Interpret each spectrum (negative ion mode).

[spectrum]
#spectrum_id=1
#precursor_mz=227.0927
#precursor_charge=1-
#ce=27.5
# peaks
(85.030 : 163) (C4H5O2-),
(95.050 : 70) (C6H7O-),
(97.066 : 308) (C6H9O-),
(98.037 : 78),
(111.009 : 65) (C5H3O3-),
(111.082 : 127) (C7H11O-),
(123.045 : 213) (C7H7O2-),
(129.020 : 274) (C5H5O4- (C6H10O lost)),
(139.077 : 902) (C8H11O2- (C3H4O3 lost)),
(149.061 : 270) (C9H9O2- (C2H6O3 lost)),
(167.072 : 999) (C9H11O3- (C2H4O2 lost)),
(168.075 : 97),
(209.083 : 92) (C11H13O4- (H2O lost)),
(227.093 : 211) (precursor)
Interpretation: Ion formula C11H15O5-; adduct and structure open.

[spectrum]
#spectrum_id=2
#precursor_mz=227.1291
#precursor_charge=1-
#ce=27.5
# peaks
(80.027 : 22),
(83.050 : 66) (C5H7O-),
(84.022 : 35),
(163.113 : 51) (C11H15O- (CH2O2 + H2O lost)),
(165.129 : 36),
(209.063 : 44),
(209.119 : 999) (C12H17O3- (H2O lost)),
(210.122 : 112),
(227.129 : 85) (precursor)
Interpretation: Ion formula C12H19O4-; adduct and structure open.

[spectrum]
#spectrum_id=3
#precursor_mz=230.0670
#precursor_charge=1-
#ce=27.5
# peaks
(72.046 : 191) (C3H6NO-),
(82.030 : 579) (C4H4NO-),
(85.030 : 210) (C4H5O2-),
(98.025 : 802) (C4H4NO2-),
(100.041 : 157) (C4H6NO2-),
(102.056 : 999) (C4H8NO2-),
(126.020 : 237) (C5H4NO3-),
(127.052 : 164),
(128.036 : 185) (C5H6NO3-),
(168.067 : 319) (C8H10NO3- (CH2O3 lost)),
(184.062 : 165) (C8H10NO4- (CH2O2 lost)),
(212.057 : 579) (C9H10NO5- (H2O lost)),
(213.088 : 108),
(230.067 : 479) (precursor)
Interpretation: Ion formula C9H12NO6-; adduct and structure open.

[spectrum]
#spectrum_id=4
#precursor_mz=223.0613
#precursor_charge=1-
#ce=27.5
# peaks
(59.014 : 170) (C2H3O2-),
(72.993 : 27),
(119.050 : 999) (C8H7O-),
(120.054 : 71),
(135.045 : 101) (C8H7O2- (C3H4O3 lost)),
(163.040 : 356) (C9H7O3- (C2H4O2 lost)),
(164.044 : 30),
(181.051 : 472) (C9H9O4- (C2H2O lost)),
(182.054 : 42)
Interpretation: Ion formula C11H11O5-; adduct and structure open.

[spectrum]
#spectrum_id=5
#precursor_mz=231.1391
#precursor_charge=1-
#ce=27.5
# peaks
(59.014 : 36) (C2H3O2-),
(157.066 : 18) (C11H9O- (C4H10O lost)),
(169.015 : 9),
(173.097 : 107) (C12H13O- (C3H6O lost)),
(174.101 : 10),
(187.113 : 91) (C13H15O- (C2H4O lost)),
(188.116 : 9),
(215.108 : 11),
(216.116 : 300) (C14H16O2-•),
(217.119 : 37),
(231.139 : 999) (precursor)
Interpretation: Ion formula C15H19O2-; adduct and structure open.

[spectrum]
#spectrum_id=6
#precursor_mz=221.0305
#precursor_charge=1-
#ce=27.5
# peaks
(59.014 : 886) (C2H3O2-),
(60.993 : 157) (CHO3-),
(71.014 : 130) (C3H3O2-),
(72.993 : 999) (C2HO3-),
(73.029 : 78) (C3H5O2-),
(75.009 : 166) (C2H3O3-),
(85.030 : 71) (C4H5O2-),
(87.009 : 161) (C3H3O3-),
(89.025 : 173) (C3H5O3-),
(101.025 : 63) (C4H5O3-),
(115.004 : 255) (C4H3O4-),
(133.015 : 330) (C4H5O5- (C3H4O3 lost)),
(145.015 : 132) (C5H5O5- (C2H4O3 lost)),
(161.046 : 82)
Interpretation: C7H9O8-; most likely C7H10O8 as [M-H]-. No structure assigned.

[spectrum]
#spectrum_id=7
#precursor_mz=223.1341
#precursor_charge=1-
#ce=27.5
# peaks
(57.035 : 20) (C3H5O-),
(59.014 : 183) (C2H3O2-),
(69.035 : 62) (C4H5O-),
(71.050 : 22) (C4H7O-),
(163.062 : 27),
(167.108 : 76) (C10H15O2- (C3H4O lost)),
(179.108 : 28) (C11H15O2- (C2H4O lost)),
(179.144 : 95) (C12H19O- (CO2 lost)),
(195.139 : 260) (C12H19O2- (CO lost)),
(196.142 : 28),
(205.123 : 215) (C13H17O2- (H2O lost)),
(206.127 : 23),
(208.037 : 21),
(223.134 : 999) (precursor)
Interpretation: Ion formula C13H19O3-; adduct and structure open. Class: Fatty Acyls.

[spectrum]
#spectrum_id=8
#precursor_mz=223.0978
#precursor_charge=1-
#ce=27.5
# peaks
(59.014 : 176) (C2H3O2-),
(179.108 : 999) (C11H15O2- (CO2 lost)),
(180.112 : 97),
(193.014 : 27),
(205.124 : 31),
(208.038 : 39),
(223.098 : 243) (precursor)
Interpretation: C12H15O4-; most likely C12H16O4 as [M-H]-. No structure assigned.

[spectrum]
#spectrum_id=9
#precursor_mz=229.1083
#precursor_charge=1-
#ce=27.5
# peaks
(71.014 : 74) (C3H3O2-),
(84.022 : 46),
(97.066 : 309) (C6H9O-),
(107.050 : 34),
(125.061 : 999) (C7H9O2-),
(126.064 : 66),
(229.108 : 29) (precursor)
Interpretation: Ion formula C11H17O5-; adduct and structure open.

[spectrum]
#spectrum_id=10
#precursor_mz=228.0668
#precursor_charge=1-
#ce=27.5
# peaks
(71.014 : 77) (C3H3O2-),
(99.009 : 674) (C4H3O3-),
(116.051 : 20),
(130.066 : 378) (C9H8N- (C4H2O3 lost)),
(131.070 : 33),
(142.066 : 999) (C10H8N- (C3H2O3 lost)),
(143.070 : 78),
(156.082 : 60) (C11H10N- (C2O3 lost)),
(166.066 : 513) (C12H8N- (CH2O3 lost)),
(167.069 : 48),
(184.077 : 734) (C12H10NO- (CO2 lost)),
(185.081 : 60),
(210.122 : 20),
(228.067 : 591) (precursor)
Interpretation: C13H10NO3-; most likely C13H11NO3 as [M-H]-. No structure assigned.

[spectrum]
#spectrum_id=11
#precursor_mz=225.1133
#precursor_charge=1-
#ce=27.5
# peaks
(59.014 : 131) (C2H3O2-),
(93.035 : 41),
(97.030 : 66) (C5H5O2-),
(99.009 : 32),
(109.066 : 48) (C7H9O-),
(137.024 : 38) (C7H5O3- (C5H12O lost)),
(142.027 : 52),
(163.113 : 118) (C11H15O- (CH2O3 lost)),
(181.123 : 305) (C11H17O2- (CO2 lost)),
(183.103 : 126),
(197.119 : 36),
(207.103 : 570) (C12H15O3- (H2O lost)),
(208.106 : 88),
(225.113 : 999) (precursor)
Interpretation: Level 3: related to the [M-H]- ion of 5-(4-methyl-5-oxo-2H-furan-3-yl)pentanoic acid, CC1=C(CCCCC(=O)O)COC1=O, with +C2H4 (+28.0313 Da). That gives C12H18O4 ([M-H]-). The link is tentative.

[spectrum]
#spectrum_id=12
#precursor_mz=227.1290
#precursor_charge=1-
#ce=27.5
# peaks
(165.129 : 205) (C11H17O- (CH2O3 lost)),
(183.139 : 999) (C11H19O2- (CO2 lost)),
(184.143 : 99),
(209.118 : 31),
(227.129 : 235) (precursor)
Interpretation: Ion formula C12H19O4-; adduct and structure open.

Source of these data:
Source given for the study: Ziziphus jujuba
Mass spectrometer: Q Exactive
Project: Reference metabolome of Ziziphus jujuba, several tissues, redundant spectra removed
